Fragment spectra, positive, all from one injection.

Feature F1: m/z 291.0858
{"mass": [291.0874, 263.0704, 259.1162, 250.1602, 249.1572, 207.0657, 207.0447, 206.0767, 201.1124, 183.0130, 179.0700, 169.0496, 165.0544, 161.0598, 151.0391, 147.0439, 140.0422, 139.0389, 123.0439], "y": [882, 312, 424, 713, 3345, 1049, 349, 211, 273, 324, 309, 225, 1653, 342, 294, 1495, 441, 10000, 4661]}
Putatively epicatechin (C15H14O6, [M+H]+): Oc1cc(O)c2c(c1)OC(c1ccc(O)c(O)c1)C(O)C2 Ambiguous: 3`,4,4`,5,7-Pentahydroxyflavan (Oc1cc(O)c2c(c1)OC(c1ccc(O)c(O)c1)CC2O) fits too. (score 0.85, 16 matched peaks). Retention time: 0.7 min.
Peak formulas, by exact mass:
  m/z 291.0874 C15H15O6+ (precursor)
  m/z 207.0657 C11H11O4+ (loss of C4H4O2)
  m/z 179.0700 C10H11O3+
  m/z 169.0496 C8H9O4+
  m/z 165.0544 C9H9O3+
  m/z 161.0598 C10H9O2+
  m/z 151.0391 C8H7O3+
  m/z 147.0439 C9H7O2+
  m/z 139.0389 C7H7O3+
  m/z 123.0439 C7H7O2+

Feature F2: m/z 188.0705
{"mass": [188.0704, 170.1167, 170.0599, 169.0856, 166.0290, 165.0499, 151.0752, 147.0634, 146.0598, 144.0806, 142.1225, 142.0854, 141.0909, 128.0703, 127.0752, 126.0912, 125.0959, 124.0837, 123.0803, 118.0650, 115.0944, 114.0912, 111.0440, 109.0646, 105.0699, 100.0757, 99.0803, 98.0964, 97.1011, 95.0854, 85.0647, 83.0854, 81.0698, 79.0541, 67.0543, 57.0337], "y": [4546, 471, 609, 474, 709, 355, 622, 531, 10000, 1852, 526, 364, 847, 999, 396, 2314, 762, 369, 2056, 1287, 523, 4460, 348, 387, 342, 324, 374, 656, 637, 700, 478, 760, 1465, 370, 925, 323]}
Ion formula C11H10NO2+; adduct and structure open. Confidence 0.99. Retention time: 0.7 min.
Peak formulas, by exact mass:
  m/z 188.0704 C11H10NO2+ (precursor)
  m/z 170.0599 C11H8NO+ (loss of H2O)
  m/z 146.0598 C9H8NO+ (loss of C2H2O)
  m/z 144.0806 C10H10N+ (loss of CO2)
  m/z 118.0650 C8H8N+ (loss of C3H2O2)
  m/z 67.0543 C5H7+

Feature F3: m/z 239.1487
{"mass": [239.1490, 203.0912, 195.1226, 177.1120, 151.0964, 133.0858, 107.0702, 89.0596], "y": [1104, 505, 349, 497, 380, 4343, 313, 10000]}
Ion formula C10H23O6+; adduct and structure open. Class: Organooxygen compounds. Confidence 1.00. Retention time: 0.8 min.
Peak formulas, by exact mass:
  m/z 239.1490 C10H23O6+ (precursor)
  m/z 177.1120 C8H17O4+ (loss of C2H6O2)
  m/z 133.0858 C6H13O3+
  m/z 89.0596 C4H9O2+

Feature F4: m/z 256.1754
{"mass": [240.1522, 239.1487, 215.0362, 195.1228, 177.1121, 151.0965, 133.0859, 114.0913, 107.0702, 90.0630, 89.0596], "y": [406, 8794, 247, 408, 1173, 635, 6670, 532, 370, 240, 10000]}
C10H22O6, seen as [M+NH4]+; assigned to pentaethylene glycol, OCCOCCOCCOCCOCCO. Confidence 0.91. Retention time: 0.8 min.
Peak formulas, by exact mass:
  m/z 239.1487 C10H23O6+ (loss of NH3)
  m/z 195.1228 C8H19O5+ (*OCCOCCOCCOCCO)
  m/z 177.1121 C8H17O4+ (*CCOCCOCCOCCO)
  m/z 151.0965 C6H15O4+ (*OCCOCCOCCO)
  m/z 133.0859 C6H13O3+ (*CCOCCOCCO)
  m/z 89.0596 C4H9O2+ (*CCOCCO)
Chance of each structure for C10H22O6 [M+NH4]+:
  pentaethylene glycol, OCCOCCOCCOCCOCCO: 0.91
  not listed: 0.09

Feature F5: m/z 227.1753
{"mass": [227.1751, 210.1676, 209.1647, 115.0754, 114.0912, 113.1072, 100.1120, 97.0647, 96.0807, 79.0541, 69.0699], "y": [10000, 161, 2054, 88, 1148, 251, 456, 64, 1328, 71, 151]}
Ion formula C12H23N2O2+; adduct and structure open. Confidence 0.99. Retention time: 0.8 min.
Peak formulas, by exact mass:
  m/z 227.1751 C12H23N2O2+ (precursor)
  m/z 209.1647 C12H21N2O+ (loss of H2O)
  m/z 115.0754 C6H11O2+
  m/z 114.0912 C6H12NO+
  m/z 113.1072 C6H13N2+
  m/z 100.1120 C6H14N+
  m/z 96.0807 C6H10N+
  m/z 69.0699 C5H9+

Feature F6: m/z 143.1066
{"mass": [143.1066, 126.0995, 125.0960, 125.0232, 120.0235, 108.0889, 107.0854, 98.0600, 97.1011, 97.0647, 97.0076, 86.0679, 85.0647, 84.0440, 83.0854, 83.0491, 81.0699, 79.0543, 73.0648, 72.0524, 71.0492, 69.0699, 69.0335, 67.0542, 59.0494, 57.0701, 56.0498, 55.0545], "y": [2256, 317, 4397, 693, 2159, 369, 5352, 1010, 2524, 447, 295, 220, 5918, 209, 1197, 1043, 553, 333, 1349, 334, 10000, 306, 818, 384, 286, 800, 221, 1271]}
Likely formula C8H14O2 ([M+H]+, ion C8H15O2+). Confidence 0.89. Retention time: 0.8 min.
Peak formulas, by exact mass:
  m/z 143.1066 C8H15O2+ (precursor)
  m/z 125.0960 C8H13O+ (loss of H2O)
  m/z 107.0854 C8H11+ (loss of 2 H2O)
  m/z 97.1011 C7H13+ (loss of CH2O2)
  m/z 97.0647 C6H9O+ (loss of C2H6O)
  m/z 85.0647 C5H9O+ (loss of C3H6O)
  m/z 83.0854 C6H11+ (loss of C2H4O2)
  m/z 83.0491 C5H7O+ (loss of C3H8O)
  m/z 81.0699 C6H9+ (loss of C2H6O2)
  m/z 73.0648 C4H9O+ (loss of C4H6O)
  m/z 71.0492 C4H7O+ (loss of C4H8O)
  m/z 69.0335 C4H5O+ (loss of C4H10O)
  m/z 57.0701 C4H9+ (loss of C4H6O2)
  m/z 55.0545 C4H7+ (loss of C4H8O2)

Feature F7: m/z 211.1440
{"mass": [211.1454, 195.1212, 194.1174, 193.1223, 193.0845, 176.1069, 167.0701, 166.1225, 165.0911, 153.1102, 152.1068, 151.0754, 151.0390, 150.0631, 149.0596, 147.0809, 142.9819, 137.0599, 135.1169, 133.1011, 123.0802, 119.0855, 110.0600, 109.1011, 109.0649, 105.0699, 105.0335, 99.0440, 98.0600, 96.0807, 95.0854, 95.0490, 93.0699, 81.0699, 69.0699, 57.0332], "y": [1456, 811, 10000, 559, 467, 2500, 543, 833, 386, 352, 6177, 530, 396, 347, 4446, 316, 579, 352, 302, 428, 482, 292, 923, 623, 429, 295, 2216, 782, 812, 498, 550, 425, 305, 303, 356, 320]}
Ion formula C11H19N2O2+; adduct and structure open. Confidence 1.00. Retention time: 0.8 min.
Peak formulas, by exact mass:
  m/z 211.1454 C11H19N2O2+ (precursor)
  m/z 194.1174 C11H16NO2+ (loss of NH3)
  m/z 176.1069 C11H14NO+ (loss of H2O + NH3)
  m/z 166.1225 C10H16NO+ (loss of CH3NO)
  m/z 152.1068 C9H14NO+ (loss of C2H5NO)
  m/z 151.0754 C9H11O2+ (loss of C2H8N2)
  m/z 133.1011 C10H13+ (loss of CH6N2O2)
  m/z 123.0802 C8H11O+ (loss of C3H8N2O)
  m/z 110.0600 C6H8NO+
  m/z 109.1011 C8H13+
  m/z 109.0649 C7H9O+
  m/z 105.0335 C7H5O+
  m/z 99.0440 C5H7O2+
  m/z 98.0600 C5H8NO+
  m/z 96.0807 C6H10N+
  m/z 95.0854 C7H11+
  m/z 95.0490 C6H7O+

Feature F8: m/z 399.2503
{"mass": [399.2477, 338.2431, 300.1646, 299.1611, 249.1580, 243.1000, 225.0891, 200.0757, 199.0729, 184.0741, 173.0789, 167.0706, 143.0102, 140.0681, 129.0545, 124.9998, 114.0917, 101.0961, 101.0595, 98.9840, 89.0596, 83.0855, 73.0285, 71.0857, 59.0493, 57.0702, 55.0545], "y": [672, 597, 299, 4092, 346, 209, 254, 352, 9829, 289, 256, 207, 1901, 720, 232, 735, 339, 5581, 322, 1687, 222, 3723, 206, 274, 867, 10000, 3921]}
Tri(butoxyethyl)phosphate, CCCCOCCOP(=O)(OCCOCCCC)OCCOCCCC or a close isomer (C18H39O7P, [M+H]+). Class: Organic phosphoric acids and derivatives. Confidence 0.96. Retention time: 0.8 min.
Peak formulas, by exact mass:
  m/z 399.2477 C18H40O7P+ (precursor)
  m/z 299.1611 C12H28O6P+
  m/z 199.0729 C6H16O5P+
  m/z 143.0102 C2H8O5P+
  m/z 124.9998 C2H6O4P+
  m/z 101.0961 C6H13O+
  m/z 98.9840 H4O4P+
  m/z 83.0855 C6H11+
  m/z 59.0493 C3H7O+
  m/z 57.0702 C4H9+
  m/z 55.0545 C4H7+
Chance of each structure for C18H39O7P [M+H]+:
  Tri(butoxyethyl)phosphate, CCCCOCCOP(=O)(OCCOCCCC)OCCOCCCC: 0.48
  not listed: 0.52

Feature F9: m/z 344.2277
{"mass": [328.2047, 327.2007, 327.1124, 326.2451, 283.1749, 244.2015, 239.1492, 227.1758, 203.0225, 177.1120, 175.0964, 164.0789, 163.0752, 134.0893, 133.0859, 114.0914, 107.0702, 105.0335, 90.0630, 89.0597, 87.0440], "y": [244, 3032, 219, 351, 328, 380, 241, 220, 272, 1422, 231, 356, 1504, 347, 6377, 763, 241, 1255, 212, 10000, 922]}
C14H30O8, seen as [M+NH4]+; assigned to heptaethylene glycol, OCCOCCOCCOCCOCCOCCOCCO. Class: Organooxygen compounds. Confidence 0.94. Retention time: 0.8 min.
Peak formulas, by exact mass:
  m/z 327.2007 C14H31O8+ (loss of NH3)
  m/z 177.1120 C8H17O4+ (*CCOCCOCCOCCO)
  m/z 163.0752 C10H11O2+
  m/z 133.0859 C6H13O3+ (*CCOCCOCCO)
  m/z 105.0335 C7H5O+
  m/z 89.0597 C4H9O2+ (*CCOCCO)
  m/z 87.0440 C4H7O2+
Chance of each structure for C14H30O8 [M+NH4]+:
  heptaethylene glycol, OCCOCCOCCOCCOCCOCCOCCO: 0.94
  not listed: 0.06

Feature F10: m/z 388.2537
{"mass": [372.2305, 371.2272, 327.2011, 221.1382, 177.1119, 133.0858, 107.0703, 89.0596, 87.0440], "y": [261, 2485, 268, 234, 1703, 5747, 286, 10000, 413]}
C16H34O9, seen as [M+NH4]+; assigned to Octaethylene glycol, OCCOCCOCCOCCOCCOCCOCCOCCO. Class: Organooxygen compounds. Confidence 0.91. Retention time: 0.8 min.
Peak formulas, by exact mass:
  m/z 371.2272 C16H35O9+ (loss of NH3)
  m/z 177.1119 C8H17O4+ (*CCOCCOCCOCCO)
  m/z 133.0858 C6H13O3+ (*CCOCCOCCO)
  m/z 89.0596 C4H9O2+ (*CCOCCO)
  m/z 87.0440 C4H7O2+
Chance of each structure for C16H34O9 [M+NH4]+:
  Octaethylene glycol, OCCOCCOCCOCCOCCOCCOCCOCCO: 0.91
  not listed: 0.09

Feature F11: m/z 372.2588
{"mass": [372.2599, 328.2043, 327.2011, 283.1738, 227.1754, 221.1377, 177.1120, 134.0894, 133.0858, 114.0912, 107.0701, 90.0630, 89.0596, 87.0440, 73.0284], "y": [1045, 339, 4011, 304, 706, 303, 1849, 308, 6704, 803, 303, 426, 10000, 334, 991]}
Likely formula C16H34O8 ([M+NH4]+, ion C16H38NO8+). Class: Organooxygen compounds. Confidence 0.93. Retention time: 0.9 min.
Peak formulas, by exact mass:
  m/z 372.2599 C16H38NO8+ (precursor)
  m/z 327.2011 C14H31O8+ (loss of C2H7N)
  m/z 177.1120 C8H17O4+
  m/z 133.0858 C6H13O3+
  m/z 89.0596 C4H9O2+
  m/z 73.0284 C3H5O2+
Chance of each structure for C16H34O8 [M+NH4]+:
  CCOCCOCCOCCOCCOCCOCCOCCO: 0.20
  not listed: 0.80

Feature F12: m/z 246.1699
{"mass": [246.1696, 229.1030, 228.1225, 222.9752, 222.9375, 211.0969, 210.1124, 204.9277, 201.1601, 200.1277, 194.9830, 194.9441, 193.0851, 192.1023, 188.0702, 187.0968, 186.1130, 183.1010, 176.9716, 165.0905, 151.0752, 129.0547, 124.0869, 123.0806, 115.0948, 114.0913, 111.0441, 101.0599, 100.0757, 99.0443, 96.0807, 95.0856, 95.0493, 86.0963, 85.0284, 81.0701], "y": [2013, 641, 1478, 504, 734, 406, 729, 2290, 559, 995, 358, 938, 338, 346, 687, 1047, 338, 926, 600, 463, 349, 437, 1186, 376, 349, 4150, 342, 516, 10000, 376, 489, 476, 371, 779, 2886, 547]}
Ion formula C12H24NO4+; adduct and structure open. Confidence 0.91. Retention time: 0.9 min.
Peak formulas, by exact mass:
  m/z 246.1696 C12H24NO4+ (precursor)
  m/z 200.1277 C10H18NO3+ (loss of C2H6O)
  m/z 187.0968 C9H15O4+ (loss of C3H9N)
  m/z 183.1010 C10H15O3+ (loss of C2H9NO)
  m/z 165.0905 C10H13O2+ (loss of C2H11NO2)
  m/z 129.0547 C6H9O3+
  m/z 114.0913 C6H12NO+
  m/z 101.0599 C5H9O2+
  m/z 100.0757 C5H10NO+
  m/z 96.0807 C6H10N+
  m/z 95.0856 C7H11+
  m/z 86.0963 C5H12N+
  m/z 85.0284 C4H5O2+
  m/z 81.0701 C6H9+

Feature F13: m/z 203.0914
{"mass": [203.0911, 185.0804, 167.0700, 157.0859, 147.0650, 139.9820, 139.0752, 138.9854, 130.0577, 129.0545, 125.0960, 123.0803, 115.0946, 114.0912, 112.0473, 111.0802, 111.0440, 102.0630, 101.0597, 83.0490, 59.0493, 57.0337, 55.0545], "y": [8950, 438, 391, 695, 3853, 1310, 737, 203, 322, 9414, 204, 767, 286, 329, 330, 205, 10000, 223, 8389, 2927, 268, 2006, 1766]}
Ion formula C9H15O5+; adduct and structure open. Confidence 1.00. Retention time: 0.9 min.
Peak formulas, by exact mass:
  m/z 203.0911 C9H15O5+ (precursor)
  m/z 185.0804 C9H13O4+ (loss of H2O)
  m/z 157.0859 C8H13O3+ (loss of CH2O2)
  m/z 147.0650 C6H11O4+ (loss of C3H4O)
  m/z 139.0752 C8H11O2+ (loss of CH2O2 + H2O)
  m/z 129.0545 C6H9O3+ (loss of C3H6O2)
  m/z 123.0803 C8H11O+ (loss of CH4O4)
  m/z 111.0440 C6H7O2+ (loss of C3H8O3)
  m/z 101.0597 C5H9O2+
  m/z 83.0490 C5H7O+
  m/z 57.0337 C3H5O+
  m/z 55.0545 C4H7+

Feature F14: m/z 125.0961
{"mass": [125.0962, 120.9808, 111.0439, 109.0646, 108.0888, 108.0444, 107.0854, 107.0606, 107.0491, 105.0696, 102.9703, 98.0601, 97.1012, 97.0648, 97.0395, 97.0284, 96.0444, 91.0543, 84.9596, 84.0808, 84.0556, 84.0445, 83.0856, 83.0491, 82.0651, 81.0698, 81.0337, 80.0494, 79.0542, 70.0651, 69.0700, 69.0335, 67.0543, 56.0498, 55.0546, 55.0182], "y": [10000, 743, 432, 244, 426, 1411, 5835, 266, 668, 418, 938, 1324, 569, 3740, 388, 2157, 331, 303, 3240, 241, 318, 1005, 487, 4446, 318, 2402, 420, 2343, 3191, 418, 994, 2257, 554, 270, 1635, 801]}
Ion formula C8H13O+; adduct and structure open. Possibly formed in the source. Confidence 0.99. Retention time: 0.9 min.
Peak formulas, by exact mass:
  m/z 125.0962 C8H13O+ (precursor)
  m/z 109.0646 C7H9O+ (loss of CH4)
  m/z 107.0854 C8H11+ (loss of H2O)
  m/z 97.1012 C7H13+ (loss of CO)
  m/z 97.0648 C6H9O+ (loss of C2H4)
  m/z 91.0543 C7H7+ (loss of CH6O)
  m/z 83.0856 C6H11+ (loss of C2H2O)
  m/z 83.0491 C5H7O+ (loss of C3H6)
  m/z 81.0698 C6H9+ (loss of C2H4O)
  m/z 81.0337 C5H5O+ (loss of C3H8)
  m/z 79.0542 C6H7+ (loss of C2H6O)
  m/z 69.0700 C5H9+ (loss of C3H4O)
  m/z 69.0335 C4H5O+ (loss of C4H8)
  m/z 67.0543 C5H7+ (loss of C3H6O)
  m/z 55.0546 C4H7+ (loss of C4H6O)
  m/z 55.0182 C3H3O+ (loss of C5H10)

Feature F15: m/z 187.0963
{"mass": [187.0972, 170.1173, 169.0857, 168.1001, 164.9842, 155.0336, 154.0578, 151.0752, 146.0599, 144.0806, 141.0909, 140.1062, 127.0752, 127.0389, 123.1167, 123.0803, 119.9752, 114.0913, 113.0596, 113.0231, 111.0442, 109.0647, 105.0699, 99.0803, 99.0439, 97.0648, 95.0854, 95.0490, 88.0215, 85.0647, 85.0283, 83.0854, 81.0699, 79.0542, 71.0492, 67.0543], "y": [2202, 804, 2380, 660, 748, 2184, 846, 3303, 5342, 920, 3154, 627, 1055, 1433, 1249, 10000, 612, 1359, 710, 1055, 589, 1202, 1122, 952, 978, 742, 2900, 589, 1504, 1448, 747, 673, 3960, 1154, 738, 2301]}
Likely formula C9H14O4 ([M+H]+, ion C9H15O4+). Confidence 0.92. Retention time: 1.0 min.
Peak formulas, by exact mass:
  m/z 187.0972 C9H15O4+ (precursor)
  m/z 169.0857 C9H13O3+ (loss of H2O)
  m/z 151.0752 C9H11O2+ (loss of 2 H2O)
  m/z 141.0909 C8H13O2+ (loss of CH2O2)
  m/z 127.0752 C7H11O2+ (loss of C2H4O2)
  m/z 127.0389 C6H7O3+ (loss of C3H8O)
  m/z 123.0803 C8H11O+ (loss of CH2O2 + H2O)
  m/z 113.0596 C6H9O2+ (loss of C3H6O2)
  m/z 113.0231 C5H5O3+ (loss of C4H10O)
  m/z 111.0442 C6H7O2+ (loss of C3H8O2)
  m/z 109.0647 C7H9O+ (loss of C2H6O3)
  m/z 105.0699 C8H9+ (loss of CH6O4)
  m/z 99.0803 C6H11O+ (loss of C3H4O3)
  m/z 99.0439 C5H7O2+ (loss of C4H8O2)
  m/z 97.0648 C6H9O+ (loss of C3H6O3)
  m/z 95.0854 C7H11+ (loss of C2H4O4)
  m/z 95.0490 C6H7O+ (loss of C3H8O3)
  m/z 85.0647 C5H9O+
  m/z 85.0283 C4H5O2+
  m/z 83.0854 C6H11+
  m/z 81.0699 C6H9+
  m/z 79.0542 C6H7+
  m/z 71.0492 C4H7O+
  m/z 67.0543 C5H7+

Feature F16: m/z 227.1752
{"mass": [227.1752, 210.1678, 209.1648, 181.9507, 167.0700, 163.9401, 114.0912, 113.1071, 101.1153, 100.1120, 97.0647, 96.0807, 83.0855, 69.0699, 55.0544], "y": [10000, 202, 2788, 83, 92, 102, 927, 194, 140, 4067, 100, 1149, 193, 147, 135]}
Ion formula C12H23N2O2+; adduct and structure open. Confidence 0.99. Retention time: 1.0 min.
Peak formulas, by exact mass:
  m/z 227.1752 C12H23N2O2+ (precursor)
  m/z 209.1648 C12H21N2O+ (loss of H2O)
  m/z 114.0912 C6H12NO+
  m/z 113.1071 C6H13N2+
  m/z 100.1120 C6H14N+
  m/z 96.0807 C6H10N+
  m/z 83.0855 C6H11+

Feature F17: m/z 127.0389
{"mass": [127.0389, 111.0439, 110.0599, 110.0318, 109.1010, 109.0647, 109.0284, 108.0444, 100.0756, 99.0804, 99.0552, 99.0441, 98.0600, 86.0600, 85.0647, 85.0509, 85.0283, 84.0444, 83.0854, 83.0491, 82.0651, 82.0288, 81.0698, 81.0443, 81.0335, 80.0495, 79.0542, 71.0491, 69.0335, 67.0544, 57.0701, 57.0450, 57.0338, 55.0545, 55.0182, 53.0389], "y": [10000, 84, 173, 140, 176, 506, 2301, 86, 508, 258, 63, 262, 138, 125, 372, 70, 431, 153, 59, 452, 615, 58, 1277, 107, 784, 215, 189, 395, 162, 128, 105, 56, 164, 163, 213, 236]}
Ion formula C6H7O3+; adduct and structure open. Confidence 1.00. Retention time: 1.0 min.
Peak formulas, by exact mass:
  m/z 127.0389 C6H7O3+ (precursor)
  m/z 109.0284 C6H5O2+ (loss of H2O)
  m/z 99.0441 C5H7O2+ (loss of CO)
  m/z 85.0283 C4H5O2+ (loss of C2H2O)
  m/z 83.0491 C5H7O+ (loss of CO2)
  m/z 81.0335 C5H5O+ (loss of CH2O2)
  m/z 71.0491 C4H7O+ (loss of C2O2)
  m/z 69.0335 C4H5O+ (loss of C2H2O2)
  m/z 57.0338 C3H5O+ (loss of C3H2O2)
  m/z 55.0545 C4H7+ (loss of C2O3)
  m/z 55.0182 C3H3O+ (loss of C3H4O2)
  m/z 53.0389 C4H5+ (loss of C2H2O3)

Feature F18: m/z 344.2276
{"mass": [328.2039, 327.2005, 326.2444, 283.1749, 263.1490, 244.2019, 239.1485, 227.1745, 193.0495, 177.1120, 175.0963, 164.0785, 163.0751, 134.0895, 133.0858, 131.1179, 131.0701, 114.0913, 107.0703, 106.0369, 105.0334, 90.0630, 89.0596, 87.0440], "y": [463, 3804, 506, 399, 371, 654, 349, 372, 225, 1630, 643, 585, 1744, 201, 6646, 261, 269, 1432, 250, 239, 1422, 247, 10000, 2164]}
C14H30O8, seen as [M+NH4]+; assigned to heptaethylene glycol, OCCOCCOCCOCCOCCOCCOCCO. Confidence 0.93. Retention time: 1.0 min.
Peak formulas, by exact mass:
  m/z 327.2005 C14H31O8+ (loss of NH3)
  m/z 177.1120 C8H17O4+ (*CCOCCOCCOCCO)
  m/z 175.0963 C8H15O4+
  m/z 163.0751 C10H11O2+
  m/z 133.0858 C6H13O3+ (*CCOCCOCCO)
  m/z 105.0334 C7H5O+
  m/z 89.0596 C4H9O2+ (*CCOCCO)
  m/z 87.0440 C4H7O2+
Chance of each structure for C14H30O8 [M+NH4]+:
  heptaethylene glycol, OCCOCCOCCOCCOCCOCCOCCO: 0.93
  not listed: 0.07

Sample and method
Source given for the study: built environment
Acquired on: Q Exactive
Study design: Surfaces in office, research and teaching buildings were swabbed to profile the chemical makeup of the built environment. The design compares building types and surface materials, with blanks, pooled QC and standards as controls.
Setting: office building
Surface location: couch_Rarmrest
Method: C18 positive ESI Q Exactive Plus
Extract: 50% ethanol
Material: cloth surface swab
Title: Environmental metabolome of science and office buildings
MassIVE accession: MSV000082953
